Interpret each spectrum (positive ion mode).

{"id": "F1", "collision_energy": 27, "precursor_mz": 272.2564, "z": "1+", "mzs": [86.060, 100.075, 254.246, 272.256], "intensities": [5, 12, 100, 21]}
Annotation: Likely formula C16H33NO2 ([M+H]+, ion C16H34NO2+). Eluted at 1.5 min.
Annotated peaks: 86.060 C4H8NO+ (C12H26O lost); 100.075 C5H10NO+ (C11H24O lost); 254.246 C16H32NO+ (H2O lost); 272.256 precursor

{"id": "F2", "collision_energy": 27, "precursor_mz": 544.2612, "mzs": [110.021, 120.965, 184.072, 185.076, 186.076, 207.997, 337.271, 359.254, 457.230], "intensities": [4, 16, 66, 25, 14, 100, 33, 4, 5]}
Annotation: No confident match or formula. Eluted at 1.7 min.

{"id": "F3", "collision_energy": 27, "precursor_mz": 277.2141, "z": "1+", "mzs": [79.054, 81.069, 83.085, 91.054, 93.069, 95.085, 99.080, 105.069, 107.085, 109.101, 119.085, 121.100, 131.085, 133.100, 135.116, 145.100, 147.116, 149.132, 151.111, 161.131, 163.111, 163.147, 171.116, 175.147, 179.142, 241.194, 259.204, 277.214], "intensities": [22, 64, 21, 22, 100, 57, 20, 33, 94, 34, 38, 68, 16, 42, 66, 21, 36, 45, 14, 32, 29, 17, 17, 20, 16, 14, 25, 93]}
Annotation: Ion formula C16H30NaO2+; adduct and structure open. Another ion of the same compound would help confirm this. Eluted at 1.5 min.
Annotated peaks: 79.054 C6H7+ (C10H23NaO2 lost); 81.069 C6H9+ (C10H21NaO2 lost); 83.085 C6H11+ (C10H19NaO2 lost); 91.054 C7H7+ (C9H23NaO2 lost); 93.069 C7H9+ (C9H21NaO2 lost); 95.085 C7H11+ (C9H19NaO2 lost); 99.080 C6H11O+ (C10H19NaO lost); 105.069 C8H9+ (C8H21NaO2 lost); 107.085 C8H11+ (C8H19NaO2 lost); 109.101 C8H13+ (C8H17NaO2 lost); 119.085 C9H11+ (C7H19NaO2 lost); 121.100 C9H13+ (C7H17NaO2 lost); 133.100 C10H13+ (C6H17NaO2 lost); 135.116 C10H15+ (C6H15NaO2 lost); 147.116 C11H15+ (C5H15NaO2 lost); 149.132 C11H17+ (C5H13NaO2 lost); 151.111 C10H15O+ (C6H15NaO lost); 163.147 C12H19+ (C4H11NaO2 lost); 175.147 C13H19+ (C3H11NaO2 lost); 179.142 C12H19O+ (C4H11NaO lost); 259.204 C16H28NaO+ (H2O lost); 277.214 precursor

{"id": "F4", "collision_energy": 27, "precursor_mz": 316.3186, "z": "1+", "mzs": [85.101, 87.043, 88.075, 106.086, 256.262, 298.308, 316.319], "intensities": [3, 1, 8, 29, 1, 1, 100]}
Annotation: Ion formula C19H42NO2+; adduct and structure open. Eluted at 1.6 min.
Annotated peaks: 85.101 C6H13+; 316.319 precursor

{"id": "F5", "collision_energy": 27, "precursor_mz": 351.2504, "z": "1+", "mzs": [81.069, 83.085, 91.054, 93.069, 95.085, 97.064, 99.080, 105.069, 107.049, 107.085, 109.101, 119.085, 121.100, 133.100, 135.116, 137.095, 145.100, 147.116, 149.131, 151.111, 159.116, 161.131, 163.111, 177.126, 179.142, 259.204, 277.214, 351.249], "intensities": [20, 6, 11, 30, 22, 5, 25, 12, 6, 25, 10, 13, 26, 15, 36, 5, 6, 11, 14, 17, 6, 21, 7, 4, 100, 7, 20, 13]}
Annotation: Ion formula C21H35O4+; adduct and structure open. Eluted at 1.5 min.
Annotated peaks: 81.069 C6H9+; 83.085 C6H11+; 91.054 C7H7+; 93.069 C7H9+; 95.085 C7H11+; 97.064 C6H9O+; 99.080 C6H11O+; 105.069 C8H9+; 107.049 C7H7O+; 107.085 C8H11+; 109.101 C8H13+; 119.085 C9H11+; 121.100 C9H13+; 133.100 C10H13+; 135.116 C10H15+; 137.095 C9H13O+; 145.100 C11H13+; 147.116 C11H15+; 149.131 C11H17+; 151.111 C10H15O+; 159.116 C12H15+ (C9H20O4 lost); 161.131 C12H17+ (C9H18O4 lost); 163.111 C11H15O+ (C10H20O3 lost); 177.126 C12H17O+ (C9H18O3 lost); 179.142 C12H19O+ (C9H16O3 lost); 259.204 C18H27O+ (C3H8O3 lost); 277.214 C18H29O2+ (C3H6O2 lost); 351.249 precursor

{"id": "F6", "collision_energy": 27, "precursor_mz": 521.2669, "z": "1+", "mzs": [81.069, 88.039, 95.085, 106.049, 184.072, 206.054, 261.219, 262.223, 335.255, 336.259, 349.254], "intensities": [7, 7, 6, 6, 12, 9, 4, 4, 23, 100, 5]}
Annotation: Ion formula C26H43NaO7P+; adduct and structure open. Another ion of the same compound would help confirm this. Eluted at 1.5 min.
Annotated peaks: 81.069 C6H9+; 95.085 C7H11+

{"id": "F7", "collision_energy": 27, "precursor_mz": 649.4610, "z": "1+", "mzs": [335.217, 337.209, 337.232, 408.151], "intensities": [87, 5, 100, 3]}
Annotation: Unknown. Eluted at 1.5 min.

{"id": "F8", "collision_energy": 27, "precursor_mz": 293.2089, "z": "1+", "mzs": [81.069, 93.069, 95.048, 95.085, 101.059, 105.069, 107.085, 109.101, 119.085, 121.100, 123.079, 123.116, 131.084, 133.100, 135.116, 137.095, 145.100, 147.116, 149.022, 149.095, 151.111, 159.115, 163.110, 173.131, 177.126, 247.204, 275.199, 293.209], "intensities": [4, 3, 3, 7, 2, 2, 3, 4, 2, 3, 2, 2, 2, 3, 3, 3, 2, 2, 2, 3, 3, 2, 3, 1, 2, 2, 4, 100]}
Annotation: Ion formula C18H29O3+; adduct and structure open. Eluted at 1.5 min.
Annotated peaks: 81.069 C6H9+; 93.069 C7H9+; 95.048 C6H7O+ (C12H22O2 lost); 95.085 C7H11+ (C11H18O3 lost); 101.059 C5H9O2+ (C13H20O lost); 105.069 C8H9+ (C10H20O3 lost); 107.085 C8H11+ (C10H18O3 lost); 109.101 C8H13+ (C10H16O3 lost); 119.085 C9H11+ (C9H18O3 lost); 121.100 C9H13+ (C9H16O3 lost); 123.079 C8H11O+ (C10H18O2 lost); 123.116 C9H15+ (C9H14O3 lost); 131.084 C10H11+ (C8H18O3 lost); 133.100 C10H13+ (C8H16O3 lost); 135.116 C10H15+ (C8H14O3 lost); 137.095 C9H13O+ (C9H16O2 lost); 145.100 C11H13+ (C7H16O3 lost); 147.116 C11H15+ (C7H14O3 lost); 149.095 C10H13O+ (C8H16O2 lost); 151.111 C10H15O+ (C8H14O2 lost); 159.115 C12H15+ (C6H14O3 lost); 163.110 C11H15O+ (C7H14O2 lost); 173.131 C13H17+ (C5H12O3 lost); 177.126 C12H17O+ (C6H12O2 lost); 247.204 C17H27O+ (CH2O2 lost); 275.199 C18H27O2+ (H2O lost); 293.209 precursor

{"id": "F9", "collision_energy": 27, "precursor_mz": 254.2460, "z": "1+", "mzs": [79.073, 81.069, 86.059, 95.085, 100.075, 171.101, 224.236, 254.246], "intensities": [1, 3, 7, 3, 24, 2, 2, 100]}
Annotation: Ion formula C16H32NO+; adduct and structure open. Eluted at 1.4 min.
Annotated peaks: 81.069 C6H9+ (C10H23NO lost); 86.059 C4H8NO+ (C12H24 lost); 95.085 C7H11+ (C9H21NO lost); 100.075 C5H10NO+ (C11H22 lost); 224.236 C15H30N+ (CH2O lost); 254.246 precursor

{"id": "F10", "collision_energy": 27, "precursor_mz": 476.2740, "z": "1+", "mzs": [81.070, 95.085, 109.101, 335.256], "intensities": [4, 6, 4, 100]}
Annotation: Ion formula C23H43NO7P+; adduct and structure open. Likely class: Glycerophospholipids. Eluted at 1.6 min.
Annotated peaks: 81.070 C6H9+; 95.085 C7H11+; 335.256 C21H35O3+ (C2H8NO4P lost)

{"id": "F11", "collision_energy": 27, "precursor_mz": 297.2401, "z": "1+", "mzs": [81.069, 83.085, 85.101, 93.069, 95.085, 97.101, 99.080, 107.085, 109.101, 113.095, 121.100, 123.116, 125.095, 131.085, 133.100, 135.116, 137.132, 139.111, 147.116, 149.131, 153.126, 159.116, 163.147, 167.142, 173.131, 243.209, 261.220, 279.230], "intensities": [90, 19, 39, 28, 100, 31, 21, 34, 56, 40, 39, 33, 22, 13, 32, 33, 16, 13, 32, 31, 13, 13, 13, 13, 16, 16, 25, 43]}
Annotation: Ion formula C18H33O3+; adduct and structure open. Eluted at 1.5 min.
Annotated peaks: 81.069 C6H9+; 83.085 C6H11+; 85.101 C6H13+; 93.069 C7H9+; 95.085 C7H11+; 97.101 C7H13+; 99.080 C6H11O+ (C12H22O2 lost); 107.085 C8H11+ (C10H22O3 lost); 109.101 C8H13+ (C10H20O3 lost); 113.095 C7H13O+ (C11H20O2 lost); 121.100 C9H13+ (C9H20O3 lost); 123.116 C9H15+ (C9H18O3 lost); 125.095 C8H13O+ (C10H20O2 lost); 131.085 C10H11+ (C8H22O3 lost); 133.100 C10H13+ (C8H20O3 lost); 135.116 C10H15+ (C8H18O3 lost); 137.132 C10H17+ (C8H16O3 lost); 139.111 C9H15O+ (C9H18O2 lost); 147.116 C11H15+ (C7H18O3 lost); 149.131 C11H17+ (C7H16O3 lost); 153.126 C10H17O+ (C8H16O2 lost); 159.116 C12H15+ (C6H18O3 lost); 163.147 C12H19+ (C6H14O3 lost); 167.142 C11H19O+ (C7H14O2 lost); 243.209 C18H27+ (3 H2O lost); 261.220 C18H29O+ (2 H2O lost); 279.230 C18H31O2+ (H2O lost)

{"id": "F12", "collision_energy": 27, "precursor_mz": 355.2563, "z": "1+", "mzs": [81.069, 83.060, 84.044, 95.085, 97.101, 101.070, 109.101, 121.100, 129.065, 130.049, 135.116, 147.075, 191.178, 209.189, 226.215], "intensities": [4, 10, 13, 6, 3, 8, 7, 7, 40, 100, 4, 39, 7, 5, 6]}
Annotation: Ion formula C19H35N2O4+; adduct and structure open. Eluted at 1.5 min.
Annotated peaks: 83.060 C4H7N2+; 84.044 C4H6NO+; 95.085 C7H11+; 101.070 C4H9N2O+; 109.101 C8H13+; 121.100 C9H13+; 129.065 C5H9N2O2+; 130.049 C5H8NO3+; 135.116 C10H15+; 147.075 C5H11N2O3+; 191.178 C14H23+ (C5H12N2O4 lost); 209.189 C14H25O+ (C5H10N2O3 lost); 226.215 C14H28NO+ (C5H7NO3 lost)

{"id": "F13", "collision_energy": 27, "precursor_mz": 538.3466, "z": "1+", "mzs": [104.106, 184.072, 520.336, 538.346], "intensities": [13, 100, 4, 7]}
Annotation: Likely formula C26H52NO8P ([M+H]+, ion C26H53NO8P+). Eluted at 1.6 min.
Annotated peaks: 104.106 C5H14NO+; 184.072 C5H15NO4P+; 538.346 precursor

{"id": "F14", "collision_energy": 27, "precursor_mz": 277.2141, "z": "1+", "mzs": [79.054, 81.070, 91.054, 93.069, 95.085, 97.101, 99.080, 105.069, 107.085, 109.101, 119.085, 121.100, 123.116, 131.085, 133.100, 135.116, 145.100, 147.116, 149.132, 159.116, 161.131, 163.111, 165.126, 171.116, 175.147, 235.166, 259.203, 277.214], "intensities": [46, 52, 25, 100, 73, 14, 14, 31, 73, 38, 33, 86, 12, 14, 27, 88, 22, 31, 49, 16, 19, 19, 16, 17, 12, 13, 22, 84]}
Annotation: Ion formula C18H29O2+; adduct and structure open. Eluted at 1.6 min.
Annotated peaks: 79.054 C6H7+ (C12H22O2 lost); 81.070 C6H9+ (C12H20O2 lost); 91.054 C7H7+ (C11H22O2 lost); 93.069 C7H9+ (C11H20O2 lost); 95.085 C7H11+ (C11H18O2 lost); 97.101 C7H13+ (C11H16O2 lost); 99.080 C6H11O+ (C12H18O lost); 105.069 C8H9+ (C10H20O2 lost); 107.085 C8H11+ (C10H18O2 lost); 109.101 C8H13+ (C10H16O2 lost); 119.085 C9H11+ (C9H18O2 lost); 121.100 C9H13+ (C9H16O2 lost); 123.116 C9H15+ (C9H14O2 lost); 131.085 C10H11+ (C8H18O2 lost); 133.100 C10H13+ (C8H16O2 lost); 135.116 C10H15+ (C8H14O2 lost); 145.100 C11H13+ (C7H16O2 lost); 147.116 C11H15+ (C7H14O2 lost); 149.132 C11H17+ (C7H12O2 lost); 159.116 C12H15+ (C6H14O2 lost); 161.131 C12H17+ (C6H12O2 lost); 163.111 C11H15O+ (C7H14O lost); 165.126 C11H17O+ (C7H12O lost); 175.147 C13H19+ (C5H10O2 lost); 235.166 C15H23O2+ (C3H6 lost); 259.203 C18H27O+ (H2O lost); 277.214 precursor

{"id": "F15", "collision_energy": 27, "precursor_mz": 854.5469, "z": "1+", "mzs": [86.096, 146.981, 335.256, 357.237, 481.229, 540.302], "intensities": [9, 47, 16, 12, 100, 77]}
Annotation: Not annotated. Eluted at 1.7 min.

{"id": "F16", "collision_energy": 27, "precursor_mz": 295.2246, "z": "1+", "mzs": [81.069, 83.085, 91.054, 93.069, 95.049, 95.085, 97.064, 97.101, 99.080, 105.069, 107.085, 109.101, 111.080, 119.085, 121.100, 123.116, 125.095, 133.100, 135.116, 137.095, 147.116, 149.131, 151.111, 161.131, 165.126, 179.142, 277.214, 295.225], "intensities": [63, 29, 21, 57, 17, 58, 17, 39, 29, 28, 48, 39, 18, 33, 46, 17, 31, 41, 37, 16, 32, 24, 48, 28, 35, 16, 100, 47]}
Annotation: Ion formula C16H32NaO3+; adduct and structure open. Another ion of the same compound would help confirm this. Eluted at 1.5 min.
Annotated peaks: 81.069 C6H9+; 83.085 C6H11+; 91.054 C7H7+; 93.069 C7H9+; 95.049 C6H7O+; 95.085 C7H11+; 97.064 C6H9O+ (C10H23NaO2 lost); 97.101 C7H13+ (C9H19NaO3 lost); 99.080 C6H11O+ (C10H21NaO2 lost); 105.069 C8H9+ (C8H23NaO3 lost); 107.085 C8H11+ (C8H21NaO3 lost); 109.101 C8H13+ (C8H19NaO3 lost); 111.080 C7H11O+ (C9H21NaO2 lost); 119.085 C9H11+ (C7H21NaO3 lost); 121.100 C9H13+ (C7H19NaO3 lost); 123.116 C9H15+ (C7H17NaO3 lost); 125.095 C8H13O+ (C8H19NaO2 lost); 133.100 C10H13+ (C6H19NaO3 lost); 135.116 C10H15+ (C6H17NaO3 lost); 137.095 C9H13O+ (C7H19NaO2 lost); 147.116 C11H15+ (C5H17NaO3 lost); 149.131 C11H17+ (C5H15NaO3 lost); 151.111 C10H15O+ (C6H17NaO2 lost); 161.131 C12H17+ (C4H15NaO3 lost); 277.214 C16H30NaO2+ (H2O lost); 295.225 precursor

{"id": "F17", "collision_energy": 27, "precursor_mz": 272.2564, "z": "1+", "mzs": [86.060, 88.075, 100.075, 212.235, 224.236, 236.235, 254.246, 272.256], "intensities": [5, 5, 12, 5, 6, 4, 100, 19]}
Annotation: Likely formula C16H33NO2 ([M+H]+, ion C16H34NO2+). Eluted at 1.6 min.
Annotated peaks: 86.060 C4H8NO+ (C12H26O lost); 88.075 C4H10NO+ (C12H24O lost); 100.075 C5H10NO+ (C11H24O lost); 212.235 C14H30N+ (C2H4O2 lost); 224.236 C15H30N+ (CH4O2 lost); 236.235 C16H30N+ (2 H2O lost); 254.246 C16H32NO+ (H2O lost); 272.256 precursor

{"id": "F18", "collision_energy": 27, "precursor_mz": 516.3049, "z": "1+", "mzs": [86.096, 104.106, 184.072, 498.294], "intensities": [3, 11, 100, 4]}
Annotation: [M+H]+ of LPC 18:4, C26H46NO7P. Eluted at 1.6 min.
Annotated peaks: 104.106 C5H14NO+; 184.072 C5H15NO4P+

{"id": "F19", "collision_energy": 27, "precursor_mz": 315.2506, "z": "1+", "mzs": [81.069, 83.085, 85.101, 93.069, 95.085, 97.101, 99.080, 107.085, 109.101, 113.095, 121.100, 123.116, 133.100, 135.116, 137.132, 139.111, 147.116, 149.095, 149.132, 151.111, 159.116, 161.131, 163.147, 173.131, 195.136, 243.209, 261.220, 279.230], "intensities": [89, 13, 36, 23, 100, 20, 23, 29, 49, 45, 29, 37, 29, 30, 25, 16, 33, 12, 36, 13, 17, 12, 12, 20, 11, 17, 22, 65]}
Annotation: Likely formula C18H34O4 ([M+H]+, ion C18H35O4+). Eluted at 1.4 min.
Annotated peaks: 81.069 C6H9+; 83.085 C6H11+; 85.101 C6H13+; 93.069 C7H9+; 95.085 C7H11+; 97.101 C7H13+; 99.080 C6H11O+; 107.085 C8H11+; 109.101 C8H13+; 113.095 C7H13O+; 121.100 C9H13+ (C9H22O4 lost); 123.116 C9H15+ (C9H20O4 lost); 133.100 C10H13+ (C8H22O4 lost); 135.116 C10H15+ (C8H20O4 lost); 137.132 C10H17+ (C8H18O4 lost); 139.111 C9H15O+ (C9H20O3 lost); 147.116 C11H15+ (C7H20O4 lost); 149.095 C10H13O+ (C8H22O3 lost); 149.132 C11H17+ (C7H18O4 lost); 151.111 C10H15O+ (C8H20O3 lost); 159.116 C12H15+ (C6H20O4 lost); 161.131 C12H17+ (C6H18O4 lost); 163.147 C12H19+ (C6H16O4 lost); 173.131 C13H17+ (C5H18O4 lost); 243.209 C18H27+ (H8O4 lost); 261.220 C18H29O+ (3 H2O lost); 279.230 C18H31O2+ (2 H2O lost)
Ranked candidates for C18H34O4 [M+H]+: 18-hydroxy-(9,10)-epoxy-octadecanoate, O=C(O)CCCCCCCC1OC1CCCCCCCCO: 0.10; something else: 0.90

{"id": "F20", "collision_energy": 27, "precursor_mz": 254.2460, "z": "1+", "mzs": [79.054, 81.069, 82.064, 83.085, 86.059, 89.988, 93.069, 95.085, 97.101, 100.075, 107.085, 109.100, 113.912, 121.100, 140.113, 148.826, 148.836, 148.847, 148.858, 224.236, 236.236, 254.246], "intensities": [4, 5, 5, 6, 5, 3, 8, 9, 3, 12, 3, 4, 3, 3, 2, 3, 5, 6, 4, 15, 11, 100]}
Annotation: Ion formula C16H32NO+; adduct and structure open. Eluted at 1.5 min.
Annotated peaks: 79.054 C6H7+ (C10H25NO lost); 81.069 C6H9+ (C10H23NO lost); 82.064 C5H8N+ (C11H24O lost); 83.085 C6H11+ (C10H21NO lost); 86.059 C4H8NO+ (C12H24 lost); 93.069 C7H9+ (C9H23NO lost); 95.085 C7H11+ (C9H21NO lost); 97.101 C7H13+ (C9H19NO lost); 100.075 C5H10NO+ (C11H22 lost); 107.085 C8H11+ (C8H21NO lost); 109.100 C8H13+ (C8H19NO lost); 121.100 C9H13+ (C7H19NO lost); 224.236 C15H30N+ (CH2O lost); 236.236 C16H30N+ (H2O lost); 254.246 precursor

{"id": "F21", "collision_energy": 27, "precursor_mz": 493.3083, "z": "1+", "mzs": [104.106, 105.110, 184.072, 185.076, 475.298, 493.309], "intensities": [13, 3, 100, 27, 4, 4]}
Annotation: No annotation. Eluted at 1.6 min.

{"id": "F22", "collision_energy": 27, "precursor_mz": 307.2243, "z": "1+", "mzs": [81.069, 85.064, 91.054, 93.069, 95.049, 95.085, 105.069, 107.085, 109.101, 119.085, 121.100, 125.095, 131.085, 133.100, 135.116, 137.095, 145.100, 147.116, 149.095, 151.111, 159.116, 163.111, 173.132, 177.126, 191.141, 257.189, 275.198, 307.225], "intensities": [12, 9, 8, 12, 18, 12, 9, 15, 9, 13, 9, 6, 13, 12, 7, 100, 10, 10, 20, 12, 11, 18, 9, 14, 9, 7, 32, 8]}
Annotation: Ion formula C19H31O3+; adduct and structure open. Eluted at 1.6 min.
Annotated peaks: 81.069 C6H9+; 85.064 C5H9O+; 91.054 C7H7+; 93.069 C7H9+; 95.049 C6H7O+; 95.085 C7H11+; 105.069 C8H9+; 107.085 C8H11+; 109.101 C8H13+ (C11H18O3 lost); 119.085 C9H11+ (C10H20O3 lost); 121.100 C9H13+ (C10H18O3 lost); 125.095 C8H13O+ (C11H18O2 lost); 131.085 C10H11+ (C9H20O3 lost); 133.100 C10H13+ (C9H18O3 lost); 135.116 C10H15+ (C9H16O3 lost); 137.095 C9H13O+ (C10H18O2 lost); 145.100 C11H13+ (C8H18O3 lost); 147.116 C11H15+ (C8H16O3 lost); 149.095 C10H13O+ (C9H18O2 lost); 151.111 C10H15O+ (C9H16O2 lost); 159.116 C12H15+ (C7H16O3 lost); 163.111 C11H15O+ (C8H16O2 lost); 173.132 C13H17+ (C6H14O3 lost); 177.126 C12H17O+ (C7H14O2 lost); 191.141 C13H19O+ (C6H12O2 lost); 257.189 C18H25O+ (CH6O2 lost); 275.198 C18H27O2+ (CH4O lost); 307.225 precursor

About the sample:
Species: Helicoverpa armigera
Acquired on: Thermo Fusion Tribrid Orbitrap
This injection: method: positive mode; medium: artificial diet; treatment: artificial diet with rCanPI-7 protease inhibitor; time: late response (48 h); material: whole larvae; sample source: Late
Dataset: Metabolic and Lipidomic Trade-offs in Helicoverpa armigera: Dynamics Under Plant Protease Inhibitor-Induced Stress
